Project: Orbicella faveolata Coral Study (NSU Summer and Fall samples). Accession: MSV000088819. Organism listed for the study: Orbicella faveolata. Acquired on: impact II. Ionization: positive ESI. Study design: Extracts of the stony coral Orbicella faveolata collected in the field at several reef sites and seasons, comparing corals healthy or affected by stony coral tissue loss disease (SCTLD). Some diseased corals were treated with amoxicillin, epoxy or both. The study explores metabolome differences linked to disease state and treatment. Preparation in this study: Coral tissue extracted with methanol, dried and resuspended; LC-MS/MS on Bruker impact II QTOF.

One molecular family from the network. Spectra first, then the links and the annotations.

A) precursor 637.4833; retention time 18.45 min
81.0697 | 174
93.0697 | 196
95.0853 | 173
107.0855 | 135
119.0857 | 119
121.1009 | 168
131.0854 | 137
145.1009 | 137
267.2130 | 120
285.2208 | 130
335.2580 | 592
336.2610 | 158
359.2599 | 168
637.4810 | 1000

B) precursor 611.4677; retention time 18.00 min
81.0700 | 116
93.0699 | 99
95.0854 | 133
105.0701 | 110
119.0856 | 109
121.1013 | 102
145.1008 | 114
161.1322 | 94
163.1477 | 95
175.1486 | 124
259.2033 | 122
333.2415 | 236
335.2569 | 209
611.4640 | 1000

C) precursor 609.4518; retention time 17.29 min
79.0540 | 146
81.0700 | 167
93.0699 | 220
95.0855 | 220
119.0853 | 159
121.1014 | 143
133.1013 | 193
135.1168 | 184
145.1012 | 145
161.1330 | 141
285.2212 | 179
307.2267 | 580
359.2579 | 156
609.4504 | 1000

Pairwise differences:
A - B: 26.0156 (+C2H2)
A - C: 28.0314 (+C2H4)

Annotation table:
A: Ion C41H65O5+, likely [M+H]+ of C41H64O5; structure open. Class: Glycerolipids.
B: Ion formula C39H63O5+; adduct and structure open.
C: Ion formula probably C39H61O5+.
